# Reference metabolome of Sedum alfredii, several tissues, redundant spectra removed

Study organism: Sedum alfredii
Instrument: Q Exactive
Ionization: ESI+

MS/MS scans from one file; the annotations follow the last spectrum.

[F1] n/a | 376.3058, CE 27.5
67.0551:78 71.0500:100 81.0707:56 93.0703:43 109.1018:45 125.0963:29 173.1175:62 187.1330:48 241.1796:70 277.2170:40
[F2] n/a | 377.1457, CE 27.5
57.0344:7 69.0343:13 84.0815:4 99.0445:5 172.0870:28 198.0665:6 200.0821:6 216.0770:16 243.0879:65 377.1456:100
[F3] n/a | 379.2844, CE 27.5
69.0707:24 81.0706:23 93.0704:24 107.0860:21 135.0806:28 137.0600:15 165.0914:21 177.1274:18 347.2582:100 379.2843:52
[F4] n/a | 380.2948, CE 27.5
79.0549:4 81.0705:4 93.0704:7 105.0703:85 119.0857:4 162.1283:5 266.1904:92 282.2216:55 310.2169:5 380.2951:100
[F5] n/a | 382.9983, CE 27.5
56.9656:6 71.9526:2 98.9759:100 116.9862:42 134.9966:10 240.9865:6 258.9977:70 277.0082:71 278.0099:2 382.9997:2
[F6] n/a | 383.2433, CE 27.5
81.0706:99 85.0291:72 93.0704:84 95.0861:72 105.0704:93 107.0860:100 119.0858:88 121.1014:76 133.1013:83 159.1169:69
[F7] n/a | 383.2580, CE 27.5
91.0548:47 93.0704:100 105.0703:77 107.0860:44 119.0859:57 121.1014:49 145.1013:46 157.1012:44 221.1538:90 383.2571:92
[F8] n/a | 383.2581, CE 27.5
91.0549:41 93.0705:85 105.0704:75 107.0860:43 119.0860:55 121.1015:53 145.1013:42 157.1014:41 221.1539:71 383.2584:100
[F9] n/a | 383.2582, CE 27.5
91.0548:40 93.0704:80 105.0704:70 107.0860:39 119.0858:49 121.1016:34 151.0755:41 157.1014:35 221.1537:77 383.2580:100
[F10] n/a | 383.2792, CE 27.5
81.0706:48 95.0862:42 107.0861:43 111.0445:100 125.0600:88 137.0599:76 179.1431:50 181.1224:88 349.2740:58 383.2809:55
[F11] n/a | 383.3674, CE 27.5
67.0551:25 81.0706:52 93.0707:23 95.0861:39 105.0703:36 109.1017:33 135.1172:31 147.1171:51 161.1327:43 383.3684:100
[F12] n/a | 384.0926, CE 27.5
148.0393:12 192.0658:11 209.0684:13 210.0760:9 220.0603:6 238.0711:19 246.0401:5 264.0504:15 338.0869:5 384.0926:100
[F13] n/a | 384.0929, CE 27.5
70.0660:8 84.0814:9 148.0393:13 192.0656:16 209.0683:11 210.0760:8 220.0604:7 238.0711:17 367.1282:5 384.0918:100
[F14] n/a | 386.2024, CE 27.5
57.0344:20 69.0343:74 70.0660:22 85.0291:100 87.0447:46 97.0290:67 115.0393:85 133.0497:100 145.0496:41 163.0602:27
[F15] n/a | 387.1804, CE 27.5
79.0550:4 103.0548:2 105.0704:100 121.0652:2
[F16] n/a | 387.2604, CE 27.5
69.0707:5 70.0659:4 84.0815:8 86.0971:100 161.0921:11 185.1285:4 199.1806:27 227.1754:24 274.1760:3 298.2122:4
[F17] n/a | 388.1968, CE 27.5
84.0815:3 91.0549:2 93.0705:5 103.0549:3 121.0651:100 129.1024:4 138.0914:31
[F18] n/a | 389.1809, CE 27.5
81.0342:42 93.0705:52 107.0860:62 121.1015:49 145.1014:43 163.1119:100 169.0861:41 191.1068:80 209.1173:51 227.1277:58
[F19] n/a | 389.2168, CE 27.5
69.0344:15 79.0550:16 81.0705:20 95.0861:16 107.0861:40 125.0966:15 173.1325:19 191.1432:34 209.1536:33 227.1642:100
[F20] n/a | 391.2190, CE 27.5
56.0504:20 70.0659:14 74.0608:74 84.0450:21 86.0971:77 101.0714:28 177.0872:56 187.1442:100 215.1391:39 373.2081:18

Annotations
F1 (376.3058): The ion is C20H42NO5+. Class: Fatty Acyls.
Peak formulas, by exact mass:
  67.0551: C5H7+
  71.0500: C4H7O+
  81.0707: C6H9+
  93.0703: C7H9+
  109.1018: C8H13+
  125.0963: C8H13O+
  173.1175: C9H17O3+
  187.1330: C10H19O3+ loss of C10H23NO2
  277.2170: C18H29O2+ loss of C2H13NO3
F2 (377.1457): [M+H]+, C17H20N4O6, Cc1cc2nc3c(=O)[nH]c(=O)nc-3n(CC(O)C(O)C(O)CO)c2cc1C, Riboflavin [level 2].
Peak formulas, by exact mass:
  57.0344: C3H5O+
  69.0343: C4H5O+
  99.0445: C5H7O2+
  172.0870: C10H10N3+
  198.0665: C11H8N3O+ loss of C6H13NO5
  200.0821: C11H10N3O+ loss of C6H11NO5
  216.0770: C11H10N3O2+ loss of C6H11NO4
  377.1456: precursor
F3 (379.2844): The ion is C23H39O4+.
Peak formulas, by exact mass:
  69.0707: C5H9+
  81.0706: C6H9+
  93.0704: C7H9+
  107.0860: C8H11+
  135.0806: C9H11O+
  137.0600: C8H9O2+
  165.0914: C10H13O2+
  177.1274: C12H17O+
  347.2582: C22H35O3+ loss of CH4O
  379.2843: precursor
F4 (380.2948): Tentative composition C26H38NO+. (p = 0.84).
Peak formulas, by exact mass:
  79.0549: C6H7+
  81.0705: C6H9+
  93.0704: C7H9+
  105.0703: C8H9+
  162.1283: C11H16N+
  266.1904: C19H24N+ loss of C7H14O
  282.2216: C20H28N+ loss of C6H10O
  310.2169: C21H28NO+ loss of C5H10
  380.2951: precursor
F5 (382.9983): No annotation.
F6 (383.2433): The ion is C21H35O6+. Class: Prenol lipids. (p = 0.99).
Peak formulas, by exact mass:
  81.0706: C6H9+
  85.0291: C4H5O2+
  93.0704: C7H9+
  95.0861: C7H11+
  105.0704: C8H9+
  107.0860: C8H11+
  119.0858: C9H11+
  121.1014: C9H13+
  133.1013: C10H13+
  159.1169: C12H15+
F7 (383.2580): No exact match. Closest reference: 5-[2-(furan-3-yl)ethyl]-8-hydroxy-5,6,8a-trimethyl-3,4,4a,6,7,8-hexahydronaphthalene-1-carboxylic acid, CC1CC(O)C2(C)C(C(=O)O)=CCCC2C1(C)CCc1ccoc1 ([M+H-H2O]+ 315.1955), shifted by +68.0626 (+C5H8). Ion formula C25H35O3+. Treat the relationship as a lead only.
Peak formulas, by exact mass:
  91.0548: C7H7+
  93.0704: C7H9+
  105.0703: C8H9+
  107.0860: C8H11+
  119.0859: C9H11+
  121.1014: C9H13+
  145.1013: C11H13+
  157.1012: C12H13+
  383.2571: precursor
F8 (383.2581): The ion is C25H35O3+. Class: Prenol lipids.
Peak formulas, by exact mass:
  91.0549: C7H7+
  93.0705: C7H9+
  105.0704: C8H9+
  107.0860: C8H11+
  119.0860: C9H11+
  121.1015: C9H13+
  145.1013: C11H13+
  157.1014: C12H13+
  221.1539: C14H21O2+ loss of C11H14O
  383.2584: precursor
F9 (383.2582): The ion is C25H35O3+. Class: Prenol lipids.
Peak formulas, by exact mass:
  91.0548: C7H7+
  93.0704: C7H9+
  105.0704: C8H9+
  107.0860: C8H11+
  119.0858: C9H11+
  121.1016: C9H13+
  151.0755: C9H11O2+
  157.1014: C12H13+
  221.1537: C14H21O2+ loss of C11H14O
  383.2580: precursor
F10 (383.2792): Likely formula C22H38O5 ([M+H]+, ion C22H39O5+).
Peak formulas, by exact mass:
  81.0706: C6H9+
  95.0862: C7H11+
  107.0861: C8H11+
  111.0445: C6H7O2+
  125.0600: C7H9O2+
  137.0599: C8H9O2+
  179.1431: C12H19O+
  181.1224: C11H17O2+
  383.2809: precursor
F11 (383.3674): The ion is C28H47+. Class: Steroids and steroid derivatives.
Ranked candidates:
  Campesterol, CC(C)C(C)CCC(C)C1CCC2C3CC=C4CC(O)CCC4(C)C3CCC12C as [M+H-H2O]+ 26%
  6alpha-hydroxycampestanol, CC(C)C(C)CCC(C)C1CCC2C3CC(O)C4CC(O)CCC4(C)C3CCC12C as [M+H-2H2O]+ 4%
  something else 70%
Peak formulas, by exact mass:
  67.0551: C5H7+
  81.0706: C6H9+
  93.0707: C7H9+
  95.0861: C7H11+
  105.0703: C8H9+
  109.1017: C8H13+
  135.1172: C10H15+
  147.1171: C11H15+
  161.1327: C12H17+
  383.3684: precursor
F12 (384.0926): The ion is C16H18NO10+.
Peak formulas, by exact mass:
  148.0393: C8H6NO2+
  192.0658: C10H10NO3+ loss of C6H8O7
  209.0684: C10H11NO4+•
  210.0760: C10H12NO4+ loss of C6H6O6
  220.0603: C11H10NO4+ loss of C5H8O6
  238.0711: C11H12NO5+ loss of C5H6O5
  246.0401: C12H8NO5+ loss of C4H10O5
  264.0504: C12H10NO6+ loss of C4H8O4
  384.0926: precursor
F13 (384.0929): The ion is C16H18NO10+. (p = 0.97).
Peak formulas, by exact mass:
  70.0660: C4H8N+
  84.0814: C5H10N+
  148.0393: C8H6NO2+
  192.0656: C10H10NO3+ loss of C6H8O7
  209.0683: C10H11NO4+•
  210.0760: C10H12NO4+ loss of C6H6O6
  220.0604: C11H10NO4+ loss of C5H8O6
  238.0711: C11H12NO5+ loss of C5H6O5
  384.0918: precursor
F14 (386.2024): The ion is C15H32NO10+. (p = 1.00).
Peak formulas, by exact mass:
  57.0344: C3H5O+
  69.0343: C4H5O+
  85.0291: C4H5O2+
  87.0447: C4H7O2+
  97.0290: C5H5O2+
  115.0393: C5H7O3+
  133.0497: C5H9O4+
  145.0496: C6H9O4+
  163.0602: C6H11O5+
F15 (387.1804): The ion is C22H27O6+. (p = 0.99).
Peak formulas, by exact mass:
  105.0704: C8H9+
F16 (387.2604): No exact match. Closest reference: isoleucylisoleucyllysine, CCC(C)C(N)C(=O)NC(C(=O)NC(CCCCN)C(=O)O)C(C)CC ([M+H]+ 373.2809), shifted by +13.9793 (+O -H2). Formula C18H34N4O5, [M+H]+. The formula is firmer than the structure.
Peak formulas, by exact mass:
  70.0659: C4H8N+
  84.0815: C5H10N+
  86.0971: C5H12N+
  161.0921: C6H13N2O3+
  199.1806: C11H23N2O+ loss of C7H12N2O4
  227.1754: C12H23N2O2+ loss of C6H12N2O3
F17 (388.1968): Tentative composition C18H30NO8+. (p = 0.53).
Peak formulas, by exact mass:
  93.0705: C7H9+
  121.0651: C8H9O+
  138.0914: C8H12NO+
F18 (389.1809): Likely formula C18H28O9 ([M+H]+, ion C18H29O9+). (p = 0.92).
Peak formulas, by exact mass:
  81.0342: C5H5O+
  93.0705: C7H9+
  107.0860: C8H11+
  121.1015: C9H13+
  145.1014: C11H13+
  163.1119: C11H15O+
  169.0861: C9H13O3+
  191.1068: C12H15O2+ loss of C6H14O7
  209.1173: C12H17O3+ loss of C6H12O6
  227.1277: C12H19O4+ loss of C6H10O5
F19 (389.2168): Likely formula C19H32O8 ([M+H]+, ion C19H33O8+). Class: Fatty Acyls. (p = 0.93).
Peak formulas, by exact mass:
  69.0344: C4H5O+
  79.0550: C6H7+
  81.0705: C6H9+
  95.0861: C7H11+
  107.0861: C8H11+
  125.0966: C8H13O+
  173.1325: C13H17+
  191.1432: C13H19O+ loss of C6H14O7
  209.1536: C13H21O2+ loss of C6H12O6
  227.1642: C13H23O3+ loss of C6H10O5
F20 (391.2190): Likely formula C16H30N4O7 ([M+H]+, ion C16H31N4O7+).
Peak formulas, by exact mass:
  56.0504: C3H6N+
  70.0659: C4H8N+
  74.0608: C3H8NO+
  84.0450: C4H6NO+
  86.0971: C5H12N+
  101.0714: C4H9N2O+
  177.0872: C6H13N2O4+
  187.1442: C9H19N2O2+
  215.1391: C10H19N2O3+ loss of C6H12N2O4
